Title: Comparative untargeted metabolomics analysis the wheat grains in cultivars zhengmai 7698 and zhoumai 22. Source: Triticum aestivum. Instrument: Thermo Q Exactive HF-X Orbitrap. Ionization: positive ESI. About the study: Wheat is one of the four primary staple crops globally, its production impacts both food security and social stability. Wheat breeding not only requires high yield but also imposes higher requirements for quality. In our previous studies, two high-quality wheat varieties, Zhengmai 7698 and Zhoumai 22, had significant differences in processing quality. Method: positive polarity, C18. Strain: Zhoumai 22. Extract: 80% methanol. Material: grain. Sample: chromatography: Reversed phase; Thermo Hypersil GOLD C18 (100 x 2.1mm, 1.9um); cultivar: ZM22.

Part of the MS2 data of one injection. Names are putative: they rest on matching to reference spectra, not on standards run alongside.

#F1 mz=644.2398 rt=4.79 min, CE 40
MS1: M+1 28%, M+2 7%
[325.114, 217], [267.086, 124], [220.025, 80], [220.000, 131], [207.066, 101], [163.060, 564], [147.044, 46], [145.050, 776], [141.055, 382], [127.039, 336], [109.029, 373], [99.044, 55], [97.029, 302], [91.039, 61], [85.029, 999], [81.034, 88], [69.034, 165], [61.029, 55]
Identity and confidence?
Ion formula C25H42NO18+; adduct and structure open.
Assigned peaks: 61.029: C2H5O2+; 69.034: C4H5O+; 81.034: C5H5O+; 85.029: C4H5O2+; 91.039: C3H7O3+; 97.029: C5H5O2+; 99.044: C5H7O2+; 109.029: C6H5O2+; 127.039: C6H7O3+; 141.055: C7H9O3+; 145.050: C6H9O4+; 147.044: C9H7O2+; 163.060: C6H11O5+; 207.066: C11H11O4+; 220.025: C10H6NO5+; 267.086: C13H15O6+; 325.114: C12H21O10+

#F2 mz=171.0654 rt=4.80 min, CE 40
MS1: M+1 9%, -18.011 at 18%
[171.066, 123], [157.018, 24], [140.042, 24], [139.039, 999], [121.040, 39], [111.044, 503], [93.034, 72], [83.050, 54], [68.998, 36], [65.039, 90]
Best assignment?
Ion formula C8H11O4+; adduct and structure open.
Assigned peaks: 65.039: C5H5+; 83.050: C5H7O+ loss of C3H4O3; 93.034: C6H5O+ loss of C2H6O3; 111.044: C6H7O2+ loss of C2H4O2; 139.039: C7H7O3+ loss of CH4O; 171.066: C8H11O4+ (precursor)

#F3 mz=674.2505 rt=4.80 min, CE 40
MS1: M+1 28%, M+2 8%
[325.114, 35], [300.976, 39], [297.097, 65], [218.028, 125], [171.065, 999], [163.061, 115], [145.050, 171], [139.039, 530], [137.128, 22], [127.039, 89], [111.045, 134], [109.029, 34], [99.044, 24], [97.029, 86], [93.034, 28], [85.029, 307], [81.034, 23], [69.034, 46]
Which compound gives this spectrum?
Ion formula C26H44NO19+; adduct and structure open.
Assigned peaks: 69.034: C4H5O+; 85.029: C4H5O2+; 97.029: C5H5O2+; 111.045: C6H7O2+; 127.039: C6H7O3+; 139.039: C7H7O3+; 145.050: C6H9O4+; 163.061: C6H11O5+; 171.065: C8H11O4+; 297.097: C14H17O7+

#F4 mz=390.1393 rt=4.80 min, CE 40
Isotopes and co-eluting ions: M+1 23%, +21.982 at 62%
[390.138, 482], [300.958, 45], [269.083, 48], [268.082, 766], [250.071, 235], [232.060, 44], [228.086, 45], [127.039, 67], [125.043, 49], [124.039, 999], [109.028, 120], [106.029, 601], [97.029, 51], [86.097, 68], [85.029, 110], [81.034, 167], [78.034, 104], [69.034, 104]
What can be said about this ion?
Likely formula C16H23NO10 ([M+H]+, ion C16H24NO10+).
Possible structures for C16H23NO10 [M+H]+ (probability): O=C(OCC1OC(OCC(O)C(O)CO)C(O)C(O)C1O)c1cccnc1 (in silico) 0.22; other 0.78
Assigned peaks: 69.034: C4H5O+; 78.034: C5H4N+; 81.034: C5H5O+; 85.029: C4H5O2+; 86.097: C5H12N+; 97.029: C5H5O2+; 106.029: C6H4NO+; 109.028: C6H5O2+; 124.039: C6H6NO2+; 127.039: C6H7O3+; 268.082: C12H14NO6+; 390.138: C16H24NO10+ (precursor)

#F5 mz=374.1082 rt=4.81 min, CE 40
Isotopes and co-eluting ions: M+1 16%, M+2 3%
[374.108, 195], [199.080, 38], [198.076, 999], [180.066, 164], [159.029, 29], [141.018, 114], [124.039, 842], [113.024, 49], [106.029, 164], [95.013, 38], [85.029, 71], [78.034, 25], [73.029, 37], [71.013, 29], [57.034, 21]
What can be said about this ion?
Ion formula C15H20NO10+; adduct and structure open. Likely class: Organooxygen compounds.
Assigned peaks: 85.029: C4H5O2+; 106.029: C6H4NO+; 113.024: C5H5O3+; 124.039: C6H6NO2+; 141.018: C6H5O4+; 180.066: C9H10NO3+; 198.076: C9H12NO4+; 374.108: C15H20NO10+ (precursor)

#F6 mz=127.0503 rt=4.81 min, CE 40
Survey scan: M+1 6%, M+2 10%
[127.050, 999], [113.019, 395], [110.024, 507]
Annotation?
Ion formula C5H7N2O2+; adduct and structure open.
Possible structures for C5H6N2O2 [M+H]+ (probability): 6-methyl-1H-pyrimidine-2,4-dione, Cc1cc(=O)[nH]c(=O)[nH]1 0.16; other 0.84
Assigned peaks: 110.024: C5H4NO2+ loss of NH3; 127.050: C5H7N2O2+ (precursor)

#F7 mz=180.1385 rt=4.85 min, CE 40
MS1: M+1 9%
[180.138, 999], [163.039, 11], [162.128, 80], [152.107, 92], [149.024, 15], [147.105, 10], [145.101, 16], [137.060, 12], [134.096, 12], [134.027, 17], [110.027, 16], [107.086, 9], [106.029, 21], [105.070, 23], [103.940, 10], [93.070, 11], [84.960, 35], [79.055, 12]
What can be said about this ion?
Ion formula C11H18NO+; adduct and structure open.
Assigned peaks: 79.055: C6H7+; 93.070: C7H9+ loss of C4H9NO; 105.070: C8H9+ loss of C3H9NO; 107.086: C8H11+ loss of C3H7NO; 134.096: C9H12N+ loss of C2H6O; 145.101: C11H13+ loss of H2O + NH3; 147.105: C10H13N+•; 152.107: C9H14NO+ loss of C2H4; 162.128: C11H16N+ loss of H2O; 180.138: C11H18NO+ (precursor)

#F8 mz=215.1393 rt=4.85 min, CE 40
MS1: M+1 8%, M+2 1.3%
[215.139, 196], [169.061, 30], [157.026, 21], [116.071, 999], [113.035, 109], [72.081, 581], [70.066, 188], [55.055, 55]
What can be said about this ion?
Valylproline, C10H18N2O3, [M+H]+, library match (level 2). SMILES C(N)(C(=O)N1CCCC1C(=O)O)C(C)C. Compound class: Organic acids and derivatives / Carboxylic acids and derivatives.
Assigned peaks: 55.055: C4H7+; 70.066: C4H8N+ pyrrolinium (proline/pyrrolidine immonium); 72.081: C4H10N+ valine immonium; 116.071: C5H10NO2+ loss of C5H9NO; 215.139: C10H19N2O3+ (precursor)
